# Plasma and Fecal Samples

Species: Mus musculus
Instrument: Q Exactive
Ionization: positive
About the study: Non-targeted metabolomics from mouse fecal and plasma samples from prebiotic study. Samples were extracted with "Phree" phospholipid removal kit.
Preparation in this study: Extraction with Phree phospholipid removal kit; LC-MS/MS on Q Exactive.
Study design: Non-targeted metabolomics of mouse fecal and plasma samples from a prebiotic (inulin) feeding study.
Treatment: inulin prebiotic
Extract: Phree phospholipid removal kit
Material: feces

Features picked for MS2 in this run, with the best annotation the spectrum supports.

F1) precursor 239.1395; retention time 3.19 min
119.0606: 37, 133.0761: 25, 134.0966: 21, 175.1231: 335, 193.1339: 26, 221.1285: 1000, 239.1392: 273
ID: C12H19N2O3+; most likely C12H18N2O3 as [M+H]+. No structure assigned.
Assigned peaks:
  239.1392 precursor
  221.1285 C12H17N2O2+ loss of H2O
  175.1231 C11H15N2+ loss of CH2O2 + H2O

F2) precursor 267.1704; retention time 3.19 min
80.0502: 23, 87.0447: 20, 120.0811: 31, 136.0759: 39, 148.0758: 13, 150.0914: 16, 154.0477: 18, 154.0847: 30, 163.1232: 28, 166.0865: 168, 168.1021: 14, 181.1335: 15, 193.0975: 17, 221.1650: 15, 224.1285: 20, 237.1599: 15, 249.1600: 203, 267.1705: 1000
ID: Best ion formula, uncertain: C14H23N2O3+.
Assigned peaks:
  267.1705 precursor
  249.1600 C14H21N2O2+ loss of H2O
  237.1599 C13H21N2O2+ loss of CH2O
  224.1285 C12H18NO3+ loss of C2H5N
  221.1650 C13H21N2O+ loss of CH2O2
  193.0975 C10H13N2O2+ loss of C4H10O
  181.1335 C10H17N2O+ loss of C4H6O2
  168.1021 C9H14NO2+ loss of C5H9NO
  166.0865 C9H12NO2+ loss of C5H11NO
  163.1232 C10H15N2+ loss of C4H8O3
  150.0914 C9H12NO+ loss of C5H11NO2
  148.0758 C9H10NO+ loss of C5H13NO2
  136.0759 C8H10NO+ loss of C6H13NO2
  120.0811 C8H10N+ loss of C6H13NO3
  87.0447 C4H7O2+ loss of C10H16N2O
  80.0502 C5H6N+ loss of C9H17NO3

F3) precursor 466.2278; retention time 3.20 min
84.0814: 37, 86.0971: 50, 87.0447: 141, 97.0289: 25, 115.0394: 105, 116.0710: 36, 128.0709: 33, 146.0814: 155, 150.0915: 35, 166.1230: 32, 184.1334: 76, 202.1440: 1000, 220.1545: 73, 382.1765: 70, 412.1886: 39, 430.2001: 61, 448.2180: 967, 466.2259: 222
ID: Ion C20H36NO11+; neutral C20H35NO11, RDBE 4; structure open.
Assigned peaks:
  466.2259 precursor
  448.2180 C20H34NO10+ loss of H2O
  220.1545 C10H22NO4+
  202.1440 C10H20NO3+
  184.1334 C10H18NO2+
  146.0814 C6H12NO3+
  115.0394 C5H7O3+
  87.0447 C4H7O2+
  86.0971 C5H12N+

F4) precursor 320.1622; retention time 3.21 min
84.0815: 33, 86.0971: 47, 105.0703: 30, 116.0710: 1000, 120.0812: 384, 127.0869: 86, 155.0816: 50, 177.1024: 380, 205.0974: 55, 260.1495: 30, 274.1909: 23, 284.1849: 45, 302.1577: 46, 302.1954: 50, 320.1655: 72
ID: C16H22N3O4+; most likely C16H21N3O4 as [M+H]+. No structure assigned. Likely class: Carboxylic acids and derivatives.
Assigned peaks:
  205.0974 C11H13N2O2+ loss of C5H9NO2
  177.1024 C10H13N2O+ loss of C6H9NO3
  155.0816 C7H11N2O2+ loss of C9H11NO2
  127.0869 C6H11N2O+ loss of C10H11NO3
  120.0812 C8H10N+
  116.0710 C5H10NO2+
  86.0971 C5H12N+
Possible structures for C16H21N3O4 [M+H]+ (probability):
  Gly-Phe-Pro, NCC(=O)NC(Cc1ccccc1)C(=O)N1CCCC1C(=O)O (0.46)
  Phe-Gly-Pro, NC(Cc1ccccc1)C(=O)NCC(=O)N1CCCC1C(=O)O (0.09)
  not listed (0.45)

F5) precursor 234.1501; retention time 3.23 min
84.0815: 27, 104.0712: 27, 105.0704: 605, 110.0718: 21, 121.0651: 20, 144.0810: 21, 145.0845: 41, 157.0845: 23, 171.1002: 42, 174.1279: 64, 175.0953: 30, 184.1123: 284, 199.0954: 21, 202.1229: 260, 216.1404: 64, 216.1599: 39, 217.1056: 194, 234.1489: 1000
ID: The ion is C14H20NO2+.
Assigned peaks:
  234.1489 precursor
  202.1229 C13H16NO+ loss of CH4O
  184.1123 C13H14N+ loss of CH6O2
  174.1279 C12H16N+ loss of C2H4O2
  105.0704 C8H9+ loss of C6H11NO2
  104.0712 C4H10NO2+ loss of C10H10
  84.0815 C5H10N+ loss of C9H10O2

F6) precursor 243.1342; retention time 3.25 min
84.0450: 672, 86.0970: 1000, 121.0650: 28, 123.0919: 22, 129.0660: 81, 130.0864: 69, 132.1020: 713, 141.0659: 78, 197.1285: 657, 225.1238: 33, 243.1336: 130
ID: C11H19N2O4+; most likely C11H18N2O4 as [M+H]+. No structure assigned. Likely class: Carboxylic acids and derivatives.
Assigned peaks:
  243.1336 precursor
  197.1285 C10H17N2O2+ loss of CH2O2
  141.0659 C6H9N2O2+ loss of C5H10O2
  132.1020 C6H14NO2+ loss of C5H5NO2
  130.0864 C6H12NO2+ loss of C5H7NO2
  129.0660 C5H9N2O2+ loss of C6H10O2
  86.0970 C5H12N+ loss of C6H7NO4
  84.0450 C4H6NO+ loss of C7H13NO3
Possible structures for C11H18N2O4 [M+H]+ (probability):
  3-(5-butan-2-yl-3,6-dioxopiperazin-2-yl)propanoic acid, CCC(C)C1NC(=O)C(CCC(=O)O)NC1=O (0.04)
  PyroglutamylIsoleucine, CCC(C)C(NC(=O)C1CCC(=O)N1)C(=O)O (0.04)
  Pyroglutamylleucine, CC(C)CC(NC(=O)C1CCC(=O)N1)C(=O)O (0.04)
  not listed (0.88)

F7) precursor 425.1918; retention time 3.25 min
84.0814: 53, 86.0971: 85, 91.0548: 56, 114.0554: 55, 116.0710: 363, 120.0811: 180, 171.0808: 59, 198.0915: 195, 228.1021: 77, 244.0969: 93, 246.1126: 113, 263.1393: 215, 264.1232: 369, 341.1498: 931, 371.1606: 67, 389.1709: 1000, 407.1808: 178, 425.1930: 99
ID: C20H29N2O8+; most likely C20H28N2O8 as [M+H]+. No structure assigned. Likely class: Carboxylic acids and derivatives.
Assigned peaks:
  425.1930 precursor
  407.1808 C20H27N2O7+ loss of H2O
  389.1709 C20H25N2O6+ loss of 2 H2O
  371.1606 C20H23N2O5+ loss of 3 H2O
  341.1498 C19H21N2O4+ loss of CH8O4
  264.1232 C14H18NO4+ loss of C6H11NO4
  263.1393 C14H19N2O3+ loss of C6H10O5
  246.1126 C14H16NO3+ loss of C6H13NO5
  244.0969 C14H14NO3+ loss of C6H15NO5
  228.1021 C14H14NO2+ loss of C6H15NO6
  198.0915 C13H12NO+
  171.0808 C12H11O+
  120.0811 C8H10N+
  116.0710 C5H10NO2+
  114.0554 C5H8NO2+
  91.0548 C7H7+
  86.0971 C5H12N+
  84.0814 C5H10N+
Possible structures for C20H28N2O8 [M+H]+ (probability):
  O=C(CNC(Cc1ccccc1)C(=O)N1CCCC1C(=O)O)C(O)C(O)C(O)CO (in silico) (0.13)
  O=C(O)C1CCCN1C(=O)C(Cc1ccccc1)NCC1(O)OC(CO)C(O)C1O (in silico) (0.04)
  not listed (0.83)

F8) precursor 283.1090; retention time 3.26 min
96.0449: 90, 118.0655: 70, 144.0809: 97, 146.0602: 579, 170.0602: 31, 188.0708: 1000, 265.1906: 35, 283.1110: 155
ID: The ion is C16H15N2O3+.
Assigned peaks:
  283.1110 precursor
  188.0708 C11H10NO2+ loss of C5H5NO
  146.0602 C9H8NO+ loss of C7H7NO2
  144.0809 C10H10N+ loss of C6H5NO3
  118.0655 C8H8N+ loss of C8H7NO3
  96.0449 C5H6NO+ loss of C11H9NO2
Possible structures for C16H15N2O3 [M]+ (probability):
  O=C(O)C(Cc1c[nH]c2ccccc12)[n+]1cccc(O)c1 (in silico) (0.23)
  not listed (0.77)

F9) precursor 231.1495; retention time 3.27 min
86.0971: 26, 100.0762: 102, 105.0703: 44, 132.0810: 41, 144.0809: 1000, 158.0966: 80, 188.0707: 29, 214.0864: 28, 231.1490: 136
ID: C14H19N2O+; most likely C14H18N2O as [M+H]+. No structure assigned. Likely class: Indoles and derivatives.
Assigned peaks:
  231.1490 precursor
  158.0966 C11H12N+ loss of C3H7NO
  144.0809 C10H10N+ loss of C4H9NO
  132.0810 C9H10N+ loss of C5H9NO
  105.0703 C8H9+ loss of C6H10N2O
  100.0762 C5H10NO+ loss of C9H9N

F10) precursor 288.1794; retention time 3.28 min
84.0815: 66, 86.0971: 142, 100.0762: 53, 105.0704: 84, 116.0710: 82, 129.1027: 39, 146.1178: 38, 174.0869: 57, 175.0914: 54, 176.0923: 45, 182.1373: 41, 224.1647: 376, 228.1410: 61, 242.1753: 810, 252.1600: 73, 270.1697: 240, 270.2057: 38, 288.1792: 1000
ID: No annotation.

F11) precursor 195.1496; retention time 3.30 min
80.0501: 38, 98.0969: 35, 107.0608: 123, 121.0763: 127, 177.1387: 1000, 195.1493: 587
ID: The ion is C11H19N2O+. Likely class: Pyridines and derivatives.
Assigned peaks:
  195.1493 precursor
  177.1387 C11H17N2+ loss of H2O
  121.0763 C7H9N2+ loss of C4H10O
  107.0608 C6H7N2+ loss of C5H12O

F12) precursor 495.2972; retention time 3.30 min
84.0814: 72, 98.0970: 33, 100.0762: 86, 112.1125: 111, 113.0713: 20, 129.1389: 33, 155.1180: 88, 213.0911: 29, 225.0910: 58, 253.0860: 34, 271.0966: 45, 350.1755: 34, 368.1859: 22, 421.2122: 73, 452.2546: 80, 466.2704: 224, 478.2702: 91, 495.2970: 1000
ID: C28H39N4O4+; most likely C28H38N4O4 as [M+H]+. No structure assigned. Likely class: Macrolactams.
Assigned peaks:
  495.2970 precursor
  478.2702 C28H36N3O4+ loss of NH3
  466.2704 C27H36N3O4+ loss of CH3N
  452.2546 C26H34N3O4+ loss of C2H5N
  421.2122 C25H29N2O4+ loss of C3H10N2
  368.1859 C22H26NO4+ loss of C6H13N3
  350.1755 C22H24NO3+ loss of C6H15N3O
  271.0966 C16H15O4+
  253.0860 C16H13O3+
  225.0910 C15H13O2+
  213.0911 C14H13O2+
  155.1180 C8H15N2O+
  129.1389 C7H17N2+
  113.0713 C5H9N2O+
  112.1125 C7H14N+
  100.0762 C5H10NO+
  98.0970 C6H12N+
  84.0814 C5H10N+
Possible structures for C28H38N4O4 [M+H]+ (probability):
  O=C1CC2NCCCNCCCCN(CCCN1)C(=O)CCc1ccc(O)c(c1)Oc1ccc2cc1 (in silico) (0.18)
  not listed (0.82)

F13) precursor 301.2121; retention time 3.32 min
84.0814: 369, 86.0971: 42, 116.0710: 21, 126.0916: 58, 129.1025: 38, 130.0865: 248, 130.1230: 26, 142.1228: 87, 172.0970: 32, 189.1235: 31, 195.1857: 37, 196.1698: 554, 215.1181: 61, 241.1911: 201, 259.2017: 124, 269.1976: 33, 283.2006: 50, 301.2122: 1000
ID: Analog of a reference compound (CCCNCCCCC(NC(C)=O)C(=O)O); mass difference +70.0419, +C4H6O. So [M+H]+ of C15H28N2O4. The scaffold is a hypothesis.
Assigned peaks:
  301.2122 precursor
  259.2017 C13H27N2O3+ loss of C2H2O
  241.1911 C13H25N2O2+ loss of C2H4O2
  196.1698 C12H22NO+ loss of C3H7NO3
  172.0970 C8H14NO3+ loss of C7H15NO
  130.0865 C6H12NO2+ loss of C9H17NO2
  126.0916 C7H12NO+ loss of C8H17NO3
  86.0971 C5H12N+
  84.0814 C5H10N+

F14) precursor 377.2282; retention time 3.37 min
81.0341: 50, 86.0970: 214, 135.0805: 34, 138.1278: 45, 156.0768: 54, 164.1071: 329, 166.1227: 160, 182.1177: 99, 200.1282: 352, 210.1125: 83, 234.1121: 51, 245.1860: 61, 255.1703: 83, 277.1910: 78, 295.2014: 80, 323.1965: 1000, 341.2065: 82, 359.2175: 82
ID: C17H33N2O7+; most likely C17H32N2O7 as [M+H]+. No structure assigned.
Assigned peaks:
  359.2175 C17H31N2O6+ loss of H2O
  341.2065 C17H29N2O5+ loss of 2 H2O
  323.1965 C17H27N2O4+ loss of 3 H2O
  295.2014 C16H27N2O3+ loss of CH6O4
  277.1910 C16H25N2O2+ loss of CH8O5
  255.1703 C13H23N2O3+ loss of C4H10O4
  245.1860 C12H25N2O3+ loss of C5H8O4
  200.1282 C10H18NO3+ loss of C7H15NO4
  182.1177 C10H16NO2+ loss of C7H17NO5
  166.1227 C10H16NO+
  164.1071 C10H14NO+
  138.1278 C9H16N+
  86.0970 C5H12N+
  81.0341 C5H5O+

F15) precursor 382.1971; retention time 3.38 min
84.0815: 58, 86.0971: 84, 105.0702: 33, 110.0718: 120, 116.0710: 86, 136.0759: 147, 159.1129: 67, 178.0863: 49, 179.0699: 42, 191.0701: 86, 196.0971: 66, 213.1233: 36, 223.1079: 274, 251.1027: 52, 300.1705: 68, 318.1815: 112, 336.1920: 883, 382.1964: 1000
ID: Level 4: C18H27N3O6 | [M+H]+.
Assigned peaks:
  382.1964 precursor
  336.1920 C17H26N3O4+ loss of CH2O2
  318.1815 C17H24N3O3+ loss of CH2O2 + H2O
  300.1705 C17H22N3O2+ loss of CH6O4
  251.1027 C12H15N2O4+ loss of C6H13NO2
  223.1079 C11H15N2O3+ loss of C7H13NO3
  213.1233 C10H17N2O3+ loss of C8H11NO3
  196.0971 C10H14NO3+ loss of C8H14N2O3
  191.0701 C11H11O3+ loss of C7H17N3O3
  179.0699 C10H11O3+
  178.0863 C10H12NO2+
  159.1129 C7H15N2O2+
  136.0759 C8H10NO+
  116.0710 C5H10NO2+
  110.0718 C5H8N3+
  86.0971 C5H12N+
  84.0815 C5H10N+

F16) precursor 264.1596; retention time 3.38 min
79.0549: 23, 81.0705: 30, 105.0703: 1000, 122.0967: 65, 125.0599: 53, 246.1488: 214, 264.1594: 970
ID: C15H22NO3+; most likely C15H21NO3 as [M+H]+. No structure assigned.
Assigned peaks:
  264.1594 precursor
  246.1488 C15H20NO2+ loss of H2O
  125.0599 C7H9O2+ loss of C8H13NO
  122.0967 C8H12N+ loss of C7H10O3
  105.0703 C8H9+ loss of C7H13NO3
Possible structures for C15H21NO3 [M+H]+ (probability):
  O=C(O)C1CCC(O)C(NCCc2ccccc2)C1 (in silico) (0.07)
  7-oxo-7-(2-phenylethylamino)heptanoic acid, O=C(O)CCCCCC(=O)NCCc1ccccc1 (in silico) (0.06)
  not listed (0.87)

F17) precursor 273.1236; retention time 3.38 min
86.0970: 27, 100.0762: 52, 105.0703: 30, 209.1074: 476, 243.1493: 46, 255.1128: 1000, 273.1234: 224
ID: C15H17N2O3+; most likely C15H16N2O3 as [M+H]+. No structure assigned. Likely class: Carboxylic acids and derivatives.
Assigned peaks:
  273.1234 precursor
  255.1128 C15H15N2O2+ loss of H2O
  209.1074 C14H13N2+ loss of CH2O2 + H2O
  100.0762 C5H10NO+ loss of C10H7NO2

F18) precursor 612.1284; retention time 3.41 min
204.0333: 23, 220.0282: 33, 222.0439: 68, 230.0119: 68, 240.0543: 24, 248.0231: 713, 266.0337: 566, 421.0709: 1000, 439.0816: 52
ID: No annotation.

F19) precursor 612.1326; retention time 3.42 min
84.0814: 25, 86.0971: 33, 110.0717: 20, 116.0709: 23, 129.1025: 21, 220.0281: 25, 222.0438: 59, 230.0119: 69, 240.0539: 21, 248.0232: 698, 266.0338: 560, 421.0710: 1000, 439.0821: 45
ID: Unknown.

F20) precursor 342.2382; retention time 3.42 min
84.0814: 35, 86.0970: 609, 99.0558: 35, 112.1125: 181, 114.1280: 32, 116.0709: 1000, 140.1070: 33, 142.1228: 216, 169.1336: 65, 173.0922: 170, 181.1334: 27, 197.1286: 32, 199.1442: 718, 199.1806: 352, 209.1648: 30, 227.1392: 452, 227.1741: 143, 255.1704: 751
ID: C17H32N3O4+; most likely C17H31N3O4 as [M+H]+. No structure assigned.
Assigned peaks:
  255.1704 C13H23N2O3+ loss of C4H9NO
  227.1392 C11H19N2O3+ loss of C6H13NO
  199.1806 C11H23N2O+ loss of C6H9NO3
  199.1442 C10H19N2O2+ loss of C7H13NO2
  173.0922 C7H13N2O3+ loss of C10H19NO
  169.1336 C9H17N2O+ loss of C8H15NO3
  142.1228 C8H16NO+
  116.0709 C5H10NO2+
  112.1125 C7H14N+
  86.0970 C5H12N+
Possible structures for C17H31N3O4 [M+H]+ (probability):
  Ile-Ile-Pro, CCC(C)C(N)C(=O)NC(C(=O)N1CCCC1C(=O)O)C(C)CC (0.06)
  Ile-Leu-Pro, CCC(C)C(N)C(=O)NC(CC(C)C)C(=O)N1CCCC1C(=O)O (0.05)
  Leu-Ile-Pro, CCC(C)C(NC(=O)C(N)CC(C)C)C(=O)N1CCCC1C(=O)O (0.03)
  not listed (0.86)

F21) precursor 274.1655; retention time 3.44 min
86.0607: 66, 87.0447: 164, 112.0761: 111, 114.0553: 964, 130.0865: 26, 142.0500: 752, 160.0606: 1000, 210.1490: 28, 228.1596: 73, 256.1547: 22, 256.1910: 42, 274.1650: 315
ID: C13H24NO5+; most likely C13H23NO5 as [M+H]+. No structure assigned. Likely class: Carboxylic acids and derivatives.
Assigned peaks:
  274.1650 precursor
  228.1596 C12H22NO3+ loss of CH2O2
  160.0606 C6H10NO4+ loss of C7H14O
  142.0500 C6H8NO3+ loss of C7H16O2
  114.0553 C5H8NO2+ loss of C8H16O3
  112.0761 C6H10NO+ loss of C7H14O4
  87.0447 C4H7O2+ loss of C9H17NO3
  86.0607 C4H8NO+ loss of C9H16O4
Possible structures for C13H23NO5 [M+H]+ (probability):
  CCCCCC(=O)CC(NCCCC(=O)O)C(=O)O (in silico) (0.21)
  not listed (0.79)

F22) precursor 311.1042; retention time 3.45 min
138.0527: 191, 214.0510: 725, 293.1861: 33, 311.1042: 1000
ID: C12H20N2NaO4S+; most likely C12H20N2O4S as [M+Na]+. No structure assigned. Likely class: Carboxylic acids and derivatives.
Assigned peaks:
  311.1042 precursor
  214.0510 C7H13NNaO3S+ loss of C5H7NO
  138.0527 C5H9NNaO2+ loss of C7H11NO2S
Possible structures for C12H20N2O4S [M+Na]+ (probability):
  CSCCC(NC(C)=O)C(=O)N1CCCC1C(=O)O (in silico) (0.17)
  not listed (0.83)

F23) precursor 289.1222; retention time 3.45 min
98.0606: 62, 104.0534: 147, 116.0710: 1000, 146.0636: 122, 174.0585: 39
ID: C12H21N2O4S+; most likely C12H20N2O4S as [M+H]+. No structure assigned. Likely class: Carboxylic acids and derivatives.
Assigned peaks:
  146.0636 C6H12NOS+ loss of C6H9NO3
  116.0710 C5H10NO2+ loss of C7H11NO2S
  104.0534 C4H10NS+ loss of C8H11NO4
  98.0606 C5H8NO+ loss of C7H13NO3S
Possible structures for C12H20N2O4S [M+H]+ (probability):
  CSCCC(NC(C)=O)C(=O)N1CCCC1C(=O)O (in silico) (0.19)
  not listed (0.81)

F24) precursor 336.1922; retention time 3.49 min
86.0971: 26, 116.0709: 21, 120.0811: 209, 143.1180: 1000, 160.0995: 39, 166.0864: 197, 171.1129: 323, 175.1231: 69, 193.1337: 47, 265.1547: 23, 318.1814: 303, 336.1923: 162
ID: C17H26N3O4+; most likely C17H25N3O4 as [M+H]+. No structure assigned.
Assigned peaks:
  336.1923 precursor
  318.1814 C17H24N3O3+ loss of H2O
  193.1337 C11H17N2O+ loss of C6H9NO3
  175.1231 C11H15N2+ loss of C6H11NO4
  171.1129 C8H15N2O2+ loss of C9H11NO2
  166.0864 C9H12NO2+ loss of C8H14N2O2
  143.1180 C7H15N2O+ loss of C10H11NO3
  120.0811 C8H10N+
Possible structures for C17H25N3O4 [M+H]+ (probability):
  Gly-Leu-Phe, CC(C)CC(NC(=O)CN)C(=O)NC(Cc1ccccc1)C(=O)O (0.10)
  Leu-Gly-Phe, CC(C)CC(N)C(=O)NCC(=O)NC(Cc1ccccc1)C(=O)O (0.05)
  Val-Ala-Phe, CC(NC(=O)C(N)C(C)C)C(=O)NC(Cc1ccccc1)C(=O)O (0.04)
  not listed (0.81)

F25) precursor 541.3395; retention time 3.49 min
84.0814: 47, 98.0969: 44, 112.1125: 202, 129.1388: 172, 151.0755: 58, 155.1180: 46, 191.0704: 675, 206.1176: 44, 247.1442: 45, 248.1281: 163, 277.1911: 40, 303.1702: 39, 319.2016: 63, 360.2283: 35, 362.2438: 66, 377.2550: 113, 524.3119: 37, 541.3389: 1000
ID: C30H45N4O5+; most likely C30H44N4O5 as [M+H]+. No structure assigned.
Assigned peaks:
  541.3389 precursor
  524.3119 C30H42N3O5+ loss of NH3
  377.2550 C20H33N4O3+ loss of C10H12O2
  362.2438 C20H32N3O3+ loss of C10H13NO2
  360.2283 C20H30N3O3+ loss of C10H15NO2
  319.2016 C18H27N2O3+
  303.1702 C17H23N2O3+
  277.1911 C16H25N2O2+
  248.1281 C14H18NO3+
  247.1442 C14H19N2O2+
  206.1176 C12H16NO2+
  191.0704 C11H11O3+
  155.1180 C8H15N2O+
  151.0755 C9H11O2+
  129.1388 C7H17N2+
  112.1125 C7H14N+
  98.0969 C6H12N+
  84.0814 C5H10N+

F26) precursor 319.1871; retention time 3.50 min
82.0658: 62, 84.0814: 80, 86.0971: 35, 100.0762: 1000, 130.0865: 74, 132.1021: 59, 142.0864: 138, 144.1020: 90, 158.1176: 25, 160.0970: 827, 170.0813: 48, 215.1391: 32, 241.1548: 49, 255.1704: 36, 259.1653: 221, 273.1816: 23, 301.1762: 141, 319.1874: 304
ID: The ion is C14H27N2O6+. Likely class: Carboxylic acids and derivatives.
Assigned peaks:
  319.1874 precursor
  301.1762 C14H25N2O5+ loss of H2O
  259.1653 C12H23N2O4+ loss of C2H4O2
  241.1548 C12H21N2O3+ loss of C2H6O3
  170.0813 C8H12NO3+ loss of C6H15NO3
  160.0970 C7H14NO3+ loss of C7H13NO3
  144.1020 C7H14NO2+ loss of C7H13NO4
  142.0864 C7H12NO2+ loss of C7H15NO4
  132.1021 C6H14NO2+ loss of C8H13NO4
  130.0865 C6H12NO2+ loss of C8H15NO4
  100.0762 C5H10NO+
  84.0814 C5H10N+
  82.0658 C5H8N+

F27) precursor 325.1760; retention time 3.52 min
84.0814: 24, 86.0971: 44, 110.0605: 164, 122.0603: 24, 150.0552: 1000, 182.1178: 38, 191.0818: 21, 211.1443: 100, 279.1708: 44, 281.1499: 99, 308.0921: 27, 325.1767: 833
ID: Best ion formula, uncertain: C16H25N2O5+. This ion alone may not settle the call.
Assigned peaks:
  325.1767 precursor
  281.1499 C14H21N2O4+ loss of C2H4O
  279.1708 C15H23N2O3+ loss of CH2O2
  211.1443 C11H19N2O2+ loss of C5H6O3
  150.0552 C8H8NO2+ loss of C8H17NO3
  110.0605 C6H8NO+
  86.0971 C5H12N+

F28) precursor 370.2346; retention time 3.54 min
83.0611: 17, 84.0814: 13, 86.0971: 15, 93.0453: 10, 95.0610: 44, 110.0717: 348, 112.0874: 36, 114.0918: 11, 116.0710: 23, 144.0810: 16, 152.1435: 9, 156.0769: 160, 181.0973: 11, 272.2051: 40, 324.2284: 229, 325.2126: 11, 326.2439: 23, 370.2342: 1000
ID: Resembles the [M+H]+ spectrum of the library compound (CCCCCCCCCCCC(=O)NC(Cc1c[nH]cn1)C(=O)O, m/z 338.2438); the precursor differs by +O2. Ion C18H32N3O5+, neutral C18H31N3O5. The scaffold is a hypothesis.
Assigned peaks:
  370.2342 precursor
  324.2284 C17H30N3O3+ loss of CH2O2
  156.0769 C6H10N3O2+
  144.0810 C10H10N+
  112.0874 C5H10N3+
  110.0717 C5H8N3+
  95.0610 C5H7N2+
  93.0453 C5H5N2+
  83.0611 C4H7N2+

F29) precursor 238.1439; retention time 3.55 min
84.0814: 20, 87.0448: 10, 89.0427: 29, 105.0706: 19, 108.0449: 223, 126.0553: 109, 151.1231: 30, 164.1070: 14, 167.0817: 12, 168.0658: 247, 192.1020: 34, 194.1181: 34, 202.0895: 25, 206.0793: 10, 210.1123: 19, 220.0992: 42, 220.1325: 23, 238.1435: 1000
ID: The ion is C13H20NO3+.
Assigned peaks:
  238.1435 precursor
  210.1123 C11H16NO3+ loss of C2H4
  194.1181 C11H16NO2+ loss of C2H4O
  192.1020 C11H14NO2+ loss of C2H6O
  168.0658 C8H10NO3+ loss of C5H10
  164.1070 C10H14NO+ loss of C3H6O2
  126.0553 C6H8NO2+ loss of C7H12O
  108.0449 C6H6NO+ loss of C7H14O2
  105.0706 C8H9+ loss of C5H11NO3
  84.0814 C5H10N+ loss of C8H10O3
